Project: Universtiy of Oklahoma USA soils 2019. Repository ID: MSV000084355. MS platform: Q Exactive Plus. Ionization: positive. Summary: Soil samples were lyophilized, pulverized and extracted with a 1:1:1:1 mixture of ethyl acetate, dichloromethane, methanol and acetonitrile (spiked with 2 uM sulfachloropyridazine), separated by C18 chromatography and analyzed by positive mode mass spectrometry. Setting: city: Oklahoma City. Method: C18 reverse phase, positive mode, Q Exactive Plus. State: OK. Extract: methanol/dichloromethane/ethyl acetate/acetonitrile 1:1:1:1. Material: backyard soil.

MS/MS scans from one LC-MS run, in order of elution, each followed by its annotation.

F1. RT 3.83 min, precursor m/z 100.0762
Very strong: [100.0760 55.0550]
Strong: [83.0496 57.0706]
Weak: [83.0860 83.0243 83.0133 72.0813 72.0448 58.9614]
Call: The ion is C5H10NO+. (p = 1.00).
Assigned peaks: 55.0550 C4H7+; 57.0706 C4H9+; 72.0448 C3H6NO+; 72.0813 C4H10N+; 83.0496 C5H7O+; 100.0760 precursor

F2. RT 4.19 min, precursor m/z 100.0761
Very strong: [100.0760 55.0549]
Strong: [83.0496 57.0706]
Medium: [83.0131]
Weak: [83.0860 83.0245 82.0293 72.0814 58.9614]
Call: The ion is C5H10NO+. (p = 1.00).
Assigned peaks: 55.0549 C4H7+; 57.0706 C4H9+; 72.0814 C4H10N+; 83.0496 C5H7O+; 100.0760 precursor

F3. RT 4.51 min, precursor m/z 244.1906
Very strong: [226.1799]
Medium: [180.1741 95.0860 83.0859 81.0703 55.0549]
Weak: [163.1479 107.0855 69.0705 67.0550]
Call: Likely formula C13H25NO3 ([M+H]+, ion C13H26NO3+). Likely class: Fatty Acyls. (p = 0.97).
Chance of each structure for C13H25NO3 [M+H]+: 13-amino-13-oxotridecanoic acid, NC(=O)CCCCCCCCCCCC(=O)O (in silico) 0.21; other 0.79
Assigned peaks: 55.0549 C4H7+; 67.0550 C5H7+; 69.0705 C5H9+; 81.0703 C6H9+; 83.0859 C6H11+; 95.0860 C7H11+; 107.0855 C8H11+; 163.1479 C12H19+; 180.1741 C12H22N+; 226.1799 C13H24NO2+

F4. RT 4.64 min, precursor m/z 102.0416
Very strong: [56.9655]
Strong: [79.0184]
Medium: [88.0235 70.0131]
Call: Not annotated.

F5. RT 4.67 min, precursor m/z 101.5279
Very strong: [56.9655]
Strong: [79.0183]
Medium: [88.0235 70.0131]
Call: Unassigned.

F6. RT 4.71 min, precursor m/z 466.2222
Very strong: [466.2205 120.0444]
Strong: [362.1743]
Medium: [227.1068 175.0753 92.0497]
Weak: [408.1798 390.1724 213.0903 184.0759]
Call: The ion is C27H32NO6+. (p = 0.97).
Chance of each structure: CC1(C)OC23CCC4(C)C(O)(CCC(CC(=O)c5ccccc5N)C4(C)C(=O)O)C2=CC(=O)C1O3 as [M+H-H2O]+ 0.12; CC1(C)OC23CCC4(C)C(O)(CCC5CC(=O)c6ccccc6NC(=O)C54C)C2=CC(=O)C1O3 as [M+H]+ (in silico) 0.07; other 0.81
Assigned peaks: 92.0497 C6H6N+; 120.0444 C7H6NO+; 175.0753 C11H11O2+; 184.0759 C12H10NO+; 227.1068 C15H15O2+; 362.1743 C23H24NO3+; 408.1798 C24H26NO5+; 466.2205 precursor

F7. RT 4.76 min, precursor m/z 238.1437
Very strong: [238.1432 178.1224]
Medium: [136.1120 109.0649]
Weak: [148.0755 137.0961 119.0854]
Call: Likely formula C13H19NO3 ([M+H]+, ion C13H20NO3+). Likely class: Azoles. (p = 0.88).
Assigned peaks: 109.0649 C7H9O+; 136.1120 C9H14N+; 137.0961 C9H13O+; 148.0755 C9H10NO+; 178.1224 C11H16NO+; 238.1432 precursor

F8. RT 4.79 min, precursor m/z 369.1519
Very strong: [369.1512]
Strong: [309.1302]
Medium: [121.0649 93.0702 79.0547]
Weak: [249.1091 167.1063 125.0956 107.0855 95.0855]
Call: Likely formula C16H26O8 ([M+Na]+, ion C16H26NaO8+). Likely class: Carboxylic acids and derivatives. (p = 0.91).
Chance of each structure for C16H26O8 [M+Na]+: (3,5,6-triacetyloxy-2-methylheptyl) acetate, CC(=O)OCC(C)C(CC(OC(C)=O)C(C)OC(C)=O)OC(C)=O 0.10; (2,3,4-triacetyloxy-5-methylheptyl) acetate, CCC(C)C(OC(C)=O)C(OC(C)=O)C(COC(C)=O)OC(C)=O 0.05; other 0.85
Assigned peaks: 79.0547 C6H7+; 93.0702 C7H9+; 95.0855 C7H11+; 107.0855 C8H11+; 121.0649 C8H9O+; 125.0956 C8H13O+; 167.1063 C10H15O2+; 249.1091 C12H18NaO4+; 309.1302 C14H22NaO6+; 369.1512 precursor

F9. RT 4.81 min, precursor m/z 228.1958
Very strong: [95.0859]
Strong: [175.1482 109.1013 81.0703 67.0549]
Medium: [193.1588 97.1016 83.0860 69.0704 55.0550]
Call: The ion is C13H26NO2+. (p = 1.00).
Assigned peaks: 55.0550 C4H7+; 67.0549 C5H7+; 69.0704 C5H9+; 81.0703 C6H9+; 83.0860 C6H11+; 95.0859 C7H11+; 97.1016 C7H13+; 109.1013 C8H13+; 175.1482 C13H19+; 193.1588 C13H21O+

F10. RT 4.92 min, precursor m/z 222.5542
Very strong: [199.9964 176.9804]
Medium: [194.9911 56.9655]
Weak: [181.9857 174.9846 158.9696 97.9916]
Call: Not annotated.

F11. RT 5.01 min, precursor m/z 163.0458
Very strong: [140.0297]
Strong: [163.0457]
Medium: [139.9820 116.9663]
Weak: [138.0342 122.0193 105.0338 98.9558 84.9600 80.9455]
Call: Unassigned.

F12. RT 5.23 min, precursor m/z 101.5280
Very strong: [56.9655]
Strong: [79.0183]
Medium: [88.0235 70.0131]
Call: Unassigned.
